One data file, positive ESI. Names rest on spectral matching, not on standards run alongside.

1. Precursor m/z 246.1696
#1 Mz=229.1417 y=31 id=C12H21O4+ (NH3 lost)
#2 Mz=228.1405 y=9
#3 Mz=227.1236 y=9
#4 Mz=222.0625 y=11
#5 Mz=216.0870 y=11
#6 Mz=215.0888 y=9
#7 Mz=212.1355 y=16
#8 Mz=211.1310 y=100 id=C12H19O3+ (H2O + NH3 lost)
#9 Mz=211.0949 y=13
#10 Mz=209.1510 y=10
#11 Mz=209.0878 y=11
#12 Mz=194.1228 y=11
#13 Mz=193.1202 y=14
#14 Mz=192.1062 y=8
#15 Mz=191.1404 y=10
#16 Mz=189.1313 y=9
#17 Mz=187.0941 y=15
#18 Mz=186.1117 y=12 id=C9H16NO3+ (C3H8O lost)
#19 Mz=170.1314 y=11
#20 Mz=169.1203 y=21
#21 Mz=163.1138 y=9
#22 Mz=155.0984 y=9
#23 Mz=154.0920 y=13
#24 Mz=153.0903 y=61 id=C9H13O2+ (C3H11NO2 lost)
#25 Mz=151.1407 y=11
#26 Mz=151.1143 y=16
#27 Mz=137.0613 y=10
#28 Mz=135.0774 y=25
#29 Mz=133.1221 y=10 id=C7H17O2+
#30 Mz=132.0874 y=9
#31 Mz=123.0806 y=14 id=C8H11O+
#32 Mz=112.0881 y=11
#33 Mz=100.0409 y=9
#34 Mz=99.0428 y=16 id=C5H7O2+
#35 Mz=95.0481 y=29 id=C6H7O+
#36 Mz=83.0299 y=14
Call: Composition C12H24NO4+; not identified further. It comes off at 2.3 min.

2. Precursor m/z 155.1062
#1 Mz=155.1064 y=100 id=C9H15O2+ (precursor)
#2 Mz=144.0294 y=2
#3 Mz=142.0514 y=3
#4 Mz=137.0949 y=31 id=C9H13O+ (H2O lost)
#5 Mz=137.0730 y=3
#6 Mz=134.0136 y=2
#7 Mz=131.9762 y=3
#8 Mz=127.1109 y=9 id=C8H15O+ (CO lost)
#9 Mz=125.1001 y=2
#10 Mz=120.0913 y=2
#11 Mz=120.0873 y=3
#12 Mz=119.0844 y=17 id=C9H11+ (2 H2O lost)
#13 Mz=117.0713 y=3
#14 Mz=114.0625 y=2
#15 Mz=113.9585 y=2
#16 Mz=113.0583 y=7 id=C6H9O2+ (C3H6 lost)
#17 Mz=112.0798 y=2
#18 Mz=110.1067 y=4
#19 Mz=109.1002 y=47 id=C8H13+ (CH2O2 lost)
#20 Mz=109.0615 y=2
#21 Mz=106.8864 y=2
#22 Mz=101.0586 y=13 id=C5H9O2+ (C4H6 lost)
#23 Mz=99.0804 y=7 id=C6H11O+ (C3H4O lost)
#24 Mz=99.0406 y=2
#25 Mz=97.0631 y=2
#26 Mz=96.0881 y=2
#27 Mz=95.0846 y=43 id=C7H11+ (C2H4O2 lost)
#28 Mz=95.0489 y=3 id=C6H7O+ (C3H8O lost)
#29 Mz=94.0725 y=2
#30 Mz=93.0679 y=15
#31 Mz=91.0532 y=5 id=C7H7+ (C2H8O2 lost)
#32 Mz=86.0290 y=2
#33 Mz=85.0262 y=7
#34 Mz=83.0463 y=2
#35 Mz=80.8884 y=3
Call: Composition C9H15O2+; not identified further. It comes off at 3.8 min.

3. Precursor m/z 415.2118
#1 Mz=415.2103 y=29 id=C24H31O6+ (precursor)
#2 Mz=413.3169 y=11
#3 Mz=413.2603 y=9
#4 Mz=397.2959 y=7
#5 Mz=396.2910 y=9
#6 Mz=387.1687 y=7
#7 Mz=381.2677 y=9
#8 Mz=379.2471 y=8
#9 Mz=365.2178 y=8
#10 Mz=361.2759 y=7
#11 Mz=361.2032 y=7
#12 Mz=358.2012 y=7
#13 Mz=319.2197 y=7
#14 Mz=305.2089 y=10
#15 Mz=301.1593 y=7 id=C22H21O+
#16 Mz=297.1744 y=7
#17 Mz=281.1455 y=14
#18 Mz=229.1380 y=8
#19 Mz=227.1235 y=7
#20 Mz=211.1280 y=7
#21 Mz=210.9663 y=8
#22 Mz=189.1273 y=7 id=C13H17O+
#23 Mz=177.1618 y=7
#24 Mz=165.1229 y=7
#25 Mz=165.0901 y=7 id=C10H13O2+
#26 Mz=151.1091 y=8
#27 Mz=135.0814 y=10
#28 Mz=129.0530 y=11
#29 Mz=125.0981 y=8
#30 Mz=120.0878 y=10
#31 Mz=119.0843 y=100 id=C9H11+
#32 Mz=119.0260 y=7
#33 Mz=111.0441 y=7 id=C6H7O2+
#34 Mz=110.0269 y=8
#35 Mz=107.0835 y=16
#36 Mz=85.0620 y=7
Call: Composition C24H31O6+; not identified further. It comes off at 5.3 min.

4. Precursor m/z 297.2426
#1 Mz=297.2407 y=12 id=C18H33O3+ (precursor)
#2 Mz=281.2419 y=3
#3 Mz=280.2349 y=23
#4 Mz=279.2324 y=100 id=C18H31O2+ (H2O lost)
#5 Mz=278.2208 y=5
#6 Mz=261.2212 y=4 id=C18H29O+ (2 H2O lost)
#7 Mz=252.2394 y=3
#8 Mz=251.2362 y=9 id=C17H31O+ (CH2O2 lost)
#9 Mz=244.2098 y=3
#10 Mz=243.2093 y=2
#11 Mz=233.2238 y=5
#12 Mz=224.1706 y=3
#13 Mz=223.1665 y=4
#14 Mz=197.1487 y=3
#15 Mz=189.1094 y=2
#16 Mz=183.1366 y=14 id=C11H19O2+
#17 Mz=181.1227 y=4
#18 Mz=179.1436 y=4
#19 Mz=173.1289 y=2
#20 Mz=170.1251 y=6
#21 Mz=169.1209 y=44 id=C10H17O2+
#22 Mz=159.1154 y=4 id=C12H15+
#23 Mz=155.1428 y=8 id=C10H19O+
#24 Mz=153.1290 y=6
#25 Mz=151.1514 y=3
#26 Mz=151.1101 y=3
#27 Mz=143.1062 y=3
#28 Mz=137.1319 y=5 id=C10H17+
#29 Mz=135.1126 y=4
#30 Mz=127.1098 y=16
#31 Mz=123.1151 y=14
#32 Mz=109.0999 y=20 id=C8H13+
#33 Mz=107.0846 y=3
#34 Mz=95.0841 y=13
#35 Mz=93.0676 y=3
#36 Mz=81.0681 y=7
Call: Composition C18H33O3+; not identified further. It comes off at 6.4 min.

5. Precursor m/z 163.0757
#1 Mz=163.0753 y=100 id=C10H11O2+ (precursor)
#2 Mz=106.0352 y=5
#3 Mz=105.0324 y=64 id=C7H5O+ (C3H6O lost)
Call: Composition C10H11O2+; not identified further. May be an in-source fragment. It comes off at 6.0 min.

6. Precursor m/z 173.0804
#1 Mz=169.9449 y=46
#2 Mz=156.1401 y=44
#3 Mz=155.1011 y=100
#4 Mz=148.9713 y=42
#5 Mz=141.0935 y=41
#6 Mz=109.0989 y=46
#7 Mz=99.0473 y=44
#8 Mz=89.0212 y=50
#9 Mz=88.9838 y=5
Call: No confident match or formula. It comes off at 4.9 min.

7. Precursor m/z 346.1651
#1 Mz=336.1917 y=4
#2 Mz=329.1378 y=3
#3 Mz=311.1764 y=3
#4 Mz=304.6954 y=3
#5 Mz=275.3445 y=3
#6 Mz=271.2270 y=3
#7 Mz=254.2234 y=3
#8 Mz=235.1628 y=3
#9 Mz=219.2106 y=5
#10 Mz=202.1165 y=4
#11 Mz=196.1335 y=4
#12 Mz=189.1125 y=3
#13 Mz=183.0764 y=4
#14 Mz=175.1463 y=3
#15 Mz=175.1121 y=3
#16 Mz=164.0779 y=14
#17 Mz=163.0741 y=100 id=C10H11O2+
#18 Mz=161.1273 y=5
#19 Mz=160.8121 y=3
#20 Mz=157.1029 y=4
#21 Mz=151.0677 y=4
#22 Mz=150.0619 y=16
#23 Mz=149.0927 y=4
#24 Mz=149.0586 y=74 id=C9H9O2+
#25 Mz=136.1647 y=3
#26 Mz=131.0775 y=4
#27 Mz=123.1161 y=4
#28 Mz=120.0911 y=4
#29 Mz=120.0628 y=3
#30 Mz=119.0488 y=31 id=C8H7O+
#31 Mz=111.1160 y=3
#32 Mz=105.0319 y=13
#33 Mz=104.8901 y=4
#34 Mz=98.1020 y=3
#35 Mz=97.1005 y=4
#36 Mz=91.0547 y=6 id=C7H7+
Call: Ion C19H24NO5+, likely [M+NH4]+ of C19H20O5; structure open. Class: Benzene and substituted derivatives. It comes off at 5.8 min.
Candidates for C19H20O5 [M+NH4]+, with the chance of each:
  2-(2-benzoyloxyethoxy)ethyl 4-methylbenzoate, Cc1ccc(C(=O)OCCOCCOC(=O)c2ccccc2)cc1 (40%)
  none of these (60%)

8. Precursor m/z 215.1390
#1 Mz=215.1388 y=24 id=C10H19N2O3+ (precursor)
#2 Mz=203.0867 y=2
#3 Mz=201.1114 y=2
#4 Mz=199.0952 y=5
#5 Mz=198.1316 y=4
#6 Mz=197.9106 y=2
#7 Mz=197.1264 y=24 id=C10H17N2O2+ (H2O lost)
#8 Mz=185.0556 y=3
#9 Mz=180.1214 y=2
#10 Mz=179.1117 y=3
#11 Mz=175.0942 y=4
#12 Mz=173.1349 y=9
#13 Mz=173.1131 y=4
#14 Mz=173.0765 y=3
#15 Mz=172.1330 y=100 id=C9H18NO2+ (HNCO lost)
#16 Mz=171.1025 y=2
#17 Mz=168.1374 y=3
#18 Mz=157.0653 y=2
#19 Mz=156.0158 y=3
#20 Mz=155.9314 y=3
#21 Mz=155.1246 y=18
#22 Mz=154.1224 y=84 id=C9H16NO+ (CH3NO2 lost)
#23 Mz=143.1052 y=3
#24 Mz=138.1013 y=3
#25 Mz=137.0950 y=15 id=C9H13O+ (CH6N2O2 lost)
#26 Mz=135.0788 y=2
#27 Mz=119.0838 y=5
#28 Mz=112.1239 y=2
#29 Mz=111.1184 y=2
#30 Mz=111.0970 y=2
#31 Mz=109.0984 y=8
#32 Mz=109.0635 y=2
#33 Mz=105.0681 y=3
#34 Mz=98.0605 y=3
#35 Mz=93.0706 y=4
#36 Mz=85.0326 y=3
Call: Ion C10H19N2O3+, likely [M+H]+ of C10H18N2O3; structure open. It comes off at 2.6 min.
Candidates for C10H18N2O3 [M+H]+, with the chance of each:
  Dethiobiotin, CC1NC(=O)NC1CCCCCC(=O)O (38%)
  2-[1-[(carbamoylamino)methyl]cyclohexyl]acetic acid, NC(=O)NCC1(CC(=O)O)CCCCC1 (16%)
  none of these (46%)

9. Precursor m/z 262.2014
#1 Mz=262.1993 y=3 id=C13H28NO4+ (precursor)
#2 Mz=246.1410 y=5
#3 Mz=245.1388 y=14
#4 Mz=229.1703 y=2
#5 Mz=228.1688 y=15
#6 Mz=228.1367 y=3
#7 Mz=227.1644 y=100 id=C13H23O3+ (H2O + NH3 lost)
#8 Mz=227.1276 y=9
#9 Mz=226.1500 y=3
#10 Mz=225.1122 y=3
#11 Mz=210.1554 y=10
#12 Mz=209.1534 y=33 id=C13H21O2+ (2 H2O + NH3 lost)
#13 Mz=197.1155 y=3
#14 Mz=191.1443 y=8
#15 Mz=189.1108 y=11 id=C9H17O4+ (C4H11N lost)
#16 Mz=173.1308 y=6 id=C13H17+ (H11NO4 lost)
#17 Mz=171.1007 y=4
#18 Mz=169.1216 y=3
#19 Mz=167.1434 y=4
#20 Mz=157.1016 y=2
#21 Mz=153.0880 y=5
#22 Mz=152.1111 y=3
#23 Mz=151.1109 y=12 id=C10H15O+
#24 Mz=149.1318 y=5 id=C11H17+
#25 Mz=144.1106 y=4
#26 Mz=135.1158 y=3
#27 Mz=135.0778 y=4
#28 Mz=133.1003 y=5 id=C10H13+
#29 Mz=128.1151 y=3
#30 Mz=127.1101 y=22
#31 Mz=125.0948 y=8 id=C8H13O+
#32 Mz=123.1162 y=3
#33 Mz=123.0799 y=10 id=C8H11O+
#34 Mz=110.0998 y=4
#35 Mz=109.0997 y=19
#36 Mz=99.0799 y=3
Call: Ion C13H28NO4+, likely [M+NH4]+ of C13H24O4; structure open. It comes off at 3.0 min.

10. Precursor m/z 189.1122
#1 Mz=189.1120 y=100 id=C9H17O4+ (precursor)
#2 Mz=179.1436 y=3
#3 Mz=173.1176 y=3
#4 Mz=172.1071 y=5
#5 Mz=171.1014 y=39 id=C9H15O3+ (H2O lost)
#6 Mz=153.1267 y=3
#7 Mz=153.0906 y=4 id=C9H13O2+ (2 H2O lost)
#8 Mz=147.1088 y=3
#9 Mz=144.1112 y=3
#10 Mz=143.1068 y=12 id=C8H15O2+ (CH2O2 lost)
#11 Mz=136.0805 y=2
#12 Mz=135.1758 y=2
#13 Mz=135.0795 y=5 id=C9H11O+ (3 H2O lost)
#14 Mz=133.0965 y=3
#15 Mz=127.1136 y=2
#16 Mz=126.1000 y=5
#17 Mz=125.0956 y=40 id=C8H13O+ (CH2O2 + H2O lost)
#18 Mz=124.1326 y=3
#19 Mz=124.1104 y=3
#20 Mz=117.0691 y=4
#21 Mz=107.0851 y=11 id=C8H11+ (CH6O4 lost)
#22 Mz=101.9929 y=2
#23 Mz=101.0934 y=3
#24 Mz=101.0555 y=3
#25 Mz=101.0215 y=3
#26 Mz=99.0776 y=7
#27 Mz=99.0393 y=3
#28 Mz=98.1019 y=7
#29 Mz=97.1002 y=24 id=C7H13+ (C2H4O4 lost)
#30 Mz=97.0259 y=3
#31 Mz=94.0705 y=2
#32 Mz=93.0706 y=3
#33 Mz=93.0342 y=3
#34 Mz=80.0361 y=3
Call: Level 3: C9H16O4 | [M+H]+ | Azelaic acid or isomer | O=C(O)CCCCCCCC(=O)O In shorthand, FA 9:1;O2. Compound class: Lipids and lipid-like molecules / Fatty Acyls. It comes off at 3.2 min.

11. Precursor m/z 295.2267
#1 Mz=295.2265 y=29 id=C18H31O3+ (precursor)
#2 Mz=278.2207 y=17
#3 Mz=277.2162 y=100 id=C18H29O2+ (H2O lost)
#4 Mz=259.2084 y=16
#5 Mz=251.0827 y=6
#6 Mz=249.2121 y=6
#7 Mz=241.1961 y=12
#8 Mz=235.0835 y=5
#9 Mz=231.2081 y=5
#10 Mz=185.1353 y=7
#11 Mz=180.1479 y=7
#12 Mz=179.1428 y=33 id=C12H19O+
#13 Mz=177.1275 y=7 id=C12H17O+
#14 Mz=168.1153 y=5
#15 Mz=167.1050 y=10 id=C10H15O2+
#16 Mz=161.1345 y=22
#17 Mz=151.1117 y=22 id=C10H15O+
#18 Mz=149.1306 y=7
#19 Mz=148.1234 y=6
#20 Mz=137.0995 y=5
#21 Mz=135.1149 y=16
#22 Mz=134.1035 y=7
#23 Mz=133.1049 y=5
#24 Mz=119.0854 y=11 id=C9H11+
#25 Mz=117.0671 y=8
#26 Mz=111.0811 y=6
#27 Mz=109.1011 y=14 id=C8H13+
#28 Mz=107.0843 y=10 id=C8H11+
#29 Mz=107.0449 y=5
#30 Mz=105.0706 y=7
#31 Mz=99.0805 y=20 id=C6H11O+
#32 Mz=95.0850 y=6 id=C7H11+
#33 Mz=93.0694 y=17 id=C7H9+
#34 Mz=91.0535 y=7 id=C7H7+
#35 Mz=87.9462 y=5
#36 Mz=83.0826 y=7
Call: Composition C18H31O3+; not identified further. It comes off at 6.2 min.

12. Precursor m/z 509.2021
#1 Mz=507.2587 y=6
#2 Mz=431.2235 y=2
#3 Mz=427.1589 y=3
#4 Mz=406.2147 y=3
#5 Mz=371.2178 y=3
#6 Mz=355.1902 y=2
#7 Mz=344.1018 y=4
#8 Mz=343.1015 y=18 id=C15H19O9+
#9 Mz=337.1133 y=4
#10 Mz=326.0924 y=4
#11 Mz=325.0929 y=5
#12 Mz=307.1915 y=3
#13 Mz=300.1414 y=3
#14 Mz=279.1164 y=4
#15 Mz=274.1153 y=3
#16 Mz=267.1576 y=7 id=C15H23O4+
#17 Mz=267.1231 y=6 id=C14H19O5+
#18 Mz=245.1290 y=3
#19 Mz=233.0840 y=3
#20 Mz=227.1146 y=4
#21 Mz=220.1001 y=2
#22 Mz=209.1397 y=2
#23 Mz=200.0697 y=3
#24 Mz=199.0578 y=11
#25 Mz=182.0516 y=15
#26 Mz=181.0492 y=100 id=C9H9O4+
#27 Mz=180.9094 y=2
#28 Mz=167.0601 y=3
#29 Mz=166.0903 y=2
#30 Mz=163.0744 y=3
#31 Mz=156.0680 y=2
#32 Mz=155.0659 y=3
#33 Mz=149.0950 y=2
#34 Mz=140.0659 y=3
#35 Mz=127.0389 y=3
#36 Mz=109.0276 y=5 id=C6H5O2+
Call: Ion C25H33O11+, likely [M+H]+ of C25H32O11; structure open. Class: Tannins. It comes off at 3.4 min.

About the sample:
Sample origin: Homo sapiens
MS platform: maXis
Preparation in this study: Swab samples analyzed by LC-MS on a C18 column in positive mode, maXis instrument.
Material: skin swab, head
Method: C18 column, positive mode, maXis
Title: Surferbiome London
